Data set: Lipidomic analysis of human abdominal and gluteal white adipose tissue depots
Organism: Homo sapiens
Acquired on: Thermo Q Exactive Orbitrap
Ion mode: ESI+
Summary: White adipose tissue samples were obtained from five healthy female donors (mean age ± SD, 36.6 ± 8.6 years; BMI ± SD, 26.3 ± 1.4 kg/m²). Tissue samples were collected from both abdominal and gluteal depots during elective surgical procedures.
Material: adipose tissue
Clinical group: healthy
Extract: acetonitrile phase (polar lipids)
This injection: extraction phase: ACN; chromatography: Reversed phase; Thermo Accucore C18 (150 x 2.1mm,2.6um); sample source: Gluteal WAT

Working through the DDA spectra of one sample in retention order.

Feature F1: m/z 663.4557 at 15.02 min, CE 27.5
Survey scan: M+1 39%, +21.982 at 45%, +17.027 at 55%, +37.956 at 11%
55.030 | 43; 383.141 | 63 "C22H24O4P+"; 439.204 | 311 "C26H32O4P+"; 495.267 | 999 "C30H40O4P+"; 499.263 | 45; 551.330 | 337 "C34H48O4P+"; 555.325 | 140; 607.392 | 78 "C38H56O4P+ (loss of C4H8)"; 611.388 | 62
ID: [M+H]+, C42H63O4P, CC(C)(C)c1ccc(OP(=O)(Oc2ccc(C(C)(C)C)cc2C(C)(C)C)Oc2ccc(C(C)(C)C)cc2C(C)(C)C)c(C(C)(C)C)c1, Tris(2,4-di-tert-butylphenyl)phosphate [level 2] Isomers are not excluded.

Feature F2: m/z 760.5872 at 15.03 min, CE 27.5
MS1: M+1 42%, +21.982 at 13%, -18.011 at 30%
86.097 | 58 "C5H12N+"; 184.074 | 999 "C5H15NO4P+"; 226.952 | 52
ID: Level 3: PC 34:1 | C42H82NO8P | [M+H]+.

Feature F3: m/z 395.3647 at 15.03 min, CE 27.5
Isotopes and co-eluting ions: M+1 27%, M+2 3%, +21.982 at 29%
57.071 | 25 "C4H9+"; 89.060 | 54; 96.964 | 63; 109.102 | 25 "C8H13+"; 133.086 | 42; 135.117 | 29 "C10H15+"; 195.123 | 24; 197.202 | 371 "C12H25N2+"; 377.353 | 582 "C24H45N2O+ (loss of H2O)"; 395.364 | 999 "precursor"
ID: Best ion formula, uncertain: C24H47N2O2+.

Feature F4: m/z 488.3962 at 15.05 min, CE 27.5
57.071 | 637 "C4H9+"; 67.055 | 43 "C5H7+"; 80.949 | 481; 83.086 | 52 "C6H11+"; 89.060 | 95; 90.977 | 595; 95.086 | 151 "C7H11+"; 96.963 | 62; 99.045 | 48 "C5H7O2+"; 109.102 | 142 "C8H13+"; 127.112 | 612 "C8H15O+"; 133.086 | 52; 145.123 | 254 "C8H17O2+"; 158.964 | 443; 198.957 | 50; 205.180 | 41 "C11H25O3+"; 216.923 | 487; 226.952 | 440; 313.274 | 137 "C19H37O3+"; 327.253 | 999 "C19H35O4+"; 453.361 | 40
ID: Best ion formula, uncertain: C27H54NO6+.

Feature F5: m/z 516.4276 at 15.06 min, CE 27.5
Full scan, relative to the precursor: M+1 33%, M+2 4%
57.071 | 525 "C4H9+"; 67.055 | 76 "C5H7+"; 71.086 | 149 "C5H11+"; 81.071 | 74 "C6H9+"; 85.102 | 126 "C6H13+"; 90.977 | 180; 95.086 | 128 "C7H11+"; 96.965 | 58; 107.967 | 130; 109.102 | 161 "C8H13+"; 127.112 | 622 "C8H15O+"; 137.133 | 41 "C10H17+"; 143.016 | 45; 145.123 | 196 "C8H17O2+"; 155.143 | 168 "C10H19O+"; 158.965 | 193; 173.154 | 51 "C10H21O2+"; 226.952 | 117; 243.942 | 45; 327.253 | 563 "C19H35O4+"; 355.285 | 999 "C21H39O4+"
ID: Likely formula C29H54O6 ([M+NH4]+, ion C29H58NO6+). Class: Glycerolipids.
